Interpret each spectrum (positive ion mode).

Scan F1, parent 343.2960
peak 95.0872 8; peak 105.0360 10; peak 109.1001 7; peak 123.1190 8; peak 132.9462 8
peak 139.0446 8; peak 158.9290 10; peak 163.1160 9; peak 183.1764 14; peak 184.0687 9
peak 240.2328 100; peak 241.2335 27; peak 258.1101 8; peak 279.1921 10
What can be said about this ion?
Ion formula C19H39N2O3+; adduct and structure open. RT 5.5 min.
Assigned peaks: 109.1001 = C8H13+; 240.2328 = C15H30NO+

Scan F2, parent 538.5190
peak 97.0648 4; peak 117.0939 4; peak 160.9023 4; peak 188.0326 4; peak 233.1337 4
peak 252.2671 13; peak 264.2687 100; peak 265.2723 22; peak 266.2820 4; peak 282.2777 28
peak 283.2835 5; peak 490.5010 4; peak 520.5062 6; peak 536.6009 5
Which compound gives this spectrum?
Fragments are those of a ceramide. Mass fits Cer 18:1;O2/16:0, C34H67NO3, as [M+H]+. RT 8.4 min.
Assigned peaks: 252.2671 = C17H34N+; 264.2687 = C18H34N+; 282.2777 = C18H36NO+; 520.5062 = C34H66NO2+

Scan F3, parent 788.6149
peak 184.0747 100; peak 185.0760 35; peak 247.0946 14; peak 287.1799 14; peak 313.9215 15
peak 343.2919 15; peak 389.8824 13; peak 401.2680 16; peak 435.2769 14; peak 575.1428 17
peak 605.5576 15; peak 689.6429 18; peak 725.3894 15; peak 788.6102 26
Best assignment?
phosphatidylcholine; PC 36:1; C44H86NO8P; [M+H]+. RT 8.5 min.
Assigned peaks: 184.0747 = C12H10NO+; 287.1799 = C22H23+; 605.5576 = C36H78O4P+; 788.6102 = C44H87NO8P+ (precursor)

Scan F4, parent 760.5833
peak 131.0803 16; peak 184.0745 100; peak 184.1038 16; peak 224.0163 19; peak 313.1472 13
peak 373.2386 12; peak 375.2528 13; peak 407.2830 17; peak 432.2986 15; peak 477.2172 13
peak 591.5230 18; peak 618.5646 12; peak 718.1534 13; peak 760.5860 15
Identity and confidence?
PC 34:1, C42H82NO8P, [M+H]+; phosphatidylcholine by its class-specific fragments. RT 8.5 min.
Assigned peaks: 184.0745 = C12H10NO+; 373.2386 = C23H33O4+; 375.2528 = C23H35O4+; 760.5860 = C42H83NO8P+ (precursor)

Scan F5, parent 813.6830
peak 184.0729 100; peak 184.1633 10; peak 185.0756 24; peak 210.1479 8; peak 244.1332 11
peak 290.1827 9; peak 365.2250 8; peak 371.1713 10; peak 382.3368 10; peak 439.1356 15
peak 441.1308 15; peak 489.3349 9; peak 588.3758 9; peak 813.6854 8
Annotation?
SM 42:2;O2, C47H93N2O6P, [M+H]+; sphingomyelin by its class-specific fragments. Sum composition; the individual chains are not resolved. RT 9.2 min.
Assigned peaks: 184.0729 = C5H15NO4P+; 210.1479 = C12H20NO2+; 244.1332 = C15H18NO2+; 489.3349 = C26H50O6P+; 813.6854 = C47H94N2O6P+ (precursor)

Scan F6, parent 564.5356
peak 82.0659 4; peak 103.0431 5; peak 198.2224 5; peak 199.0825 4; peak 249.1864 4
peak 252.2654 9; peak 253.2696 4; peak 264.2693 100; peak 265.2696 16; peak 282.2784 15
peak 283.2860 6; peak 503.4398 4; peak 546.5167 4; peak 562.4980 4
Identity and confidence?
Cer 18:1;O2/18:1, C36H69NO3, [M+H]+; ceramide by its class-specific fragments. RT 9.4 min.
Assigned peaks: 82.0659 = C5H8N+; 198.2224 = C13H28N+; 249.1864 = C16H25O2+; 264.2693 = C18H34N+; 282.2784 = C18H36NO+

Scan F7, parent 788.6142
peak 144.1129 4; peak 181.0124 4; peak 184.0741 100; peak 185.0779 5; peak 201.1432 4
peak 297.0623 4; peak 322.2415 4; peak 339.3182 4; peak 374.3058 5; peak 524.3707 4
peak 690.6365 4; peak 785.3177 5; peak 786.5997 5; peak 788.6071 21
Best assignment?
Level 3: PC 36:1 | C44H86NO8P | [M+H]+. RT 9.5 min.
Assigned peaks: 374.3058 = C24H40NO2+; 690.6365 = C44H84NO4+; 788.6071 = C44H87NO8P+ (precursor)

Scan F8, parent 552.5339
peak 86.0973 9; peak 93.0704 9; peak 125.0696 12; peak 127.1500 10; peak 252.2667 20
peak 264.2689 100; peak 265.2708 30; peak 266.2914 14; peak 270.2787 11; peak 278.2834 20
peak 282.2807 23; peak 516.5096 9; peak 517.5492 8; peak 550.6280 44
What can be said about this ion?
Head-group and chain ions give ceramide: Cer 18:1;O2/17:0, C35H69NO3, [M+H]+. RT 10.9 min.
Assigned peaks: 93.0704 = C7H9+; 252.2667 = C17H34N+; 264.2689 = C18H34N+; 270.2787 = C17H36NO+; 278.2834 = C19H36N+; 282.2807 = C18H36NO+; 516.5096 = C35H66NO+

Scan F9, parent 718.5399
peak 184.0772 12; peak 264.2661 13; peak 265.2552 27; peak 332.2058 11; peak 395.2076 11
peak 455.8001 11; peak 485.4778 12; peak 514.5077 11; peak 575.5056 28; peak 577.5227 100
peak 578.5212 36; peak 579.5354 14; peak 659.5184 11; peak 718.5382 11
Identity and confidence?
Ion formula C39H77NO8P+; adduct and structure open. RT 11.0 min.
Assigned peaks: 264.2661 = C18H34N+; 575.5056 = C37H67O4+; 577.5227 = C37H69O4+; 579.5354 = C37H71O4+; 718.5382 = C39H77NO8P+ (precursor)

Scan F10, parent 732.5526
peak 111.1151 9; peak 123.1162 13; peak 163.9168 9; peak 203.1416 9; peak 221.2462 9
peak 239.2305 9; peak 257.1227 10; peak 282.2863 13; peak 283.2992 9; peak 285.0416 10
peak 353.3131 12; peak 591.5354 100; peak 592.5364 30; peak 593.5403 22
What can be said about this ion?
Ion formula C40H79NO8P+; adduct and structure open. RT 11.3 min.
Assigned peaks: 123.1162 = C9H15+; 203.1416 = C14H19O+; 283.2992 = C19H39O+; 591.5354 = C38H71O4+

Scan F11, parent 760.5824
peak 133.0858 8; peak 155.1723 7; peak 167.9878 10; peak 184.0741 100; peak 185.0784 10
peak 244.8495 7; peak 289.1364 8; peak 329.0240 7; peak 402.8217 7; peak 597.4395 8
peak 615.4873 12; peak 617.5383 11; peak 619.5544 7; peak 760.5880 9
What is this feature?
phosphatidylcholine; PC 34:1; C42H82NO8P; [M+H]+. RT 13.1 min.
Assigned peaks: 615.4873 = C39H68O3P+; 760.5880 = C42H83NO8P+ (precursor)

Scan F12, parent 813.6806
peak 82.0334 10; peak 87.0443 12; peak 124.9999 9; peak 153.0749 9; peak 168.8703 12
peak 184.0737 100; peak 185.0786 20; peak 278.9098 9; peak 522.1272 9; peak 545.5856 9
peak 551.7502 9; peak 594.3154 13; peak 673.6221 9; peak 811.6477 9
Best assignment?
[M+H]+ of SM 42:2;O2, C47H93N2O6P (rule-based lipid annotation). RT 13.2 min.
Assigned peaks: 87.0443 = C4H7O2+; 124.9999 = C2H6O4P+; 184.0737 = C5H15NO4P+

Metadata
Sample origin: Pseudomonas aeruginosa
Mass spectrometer: maXis
Run details: strain: PAO1; treatment: no bicarbonate (control)
Study: Bicarbonate and Pseudomonas 3D
Repository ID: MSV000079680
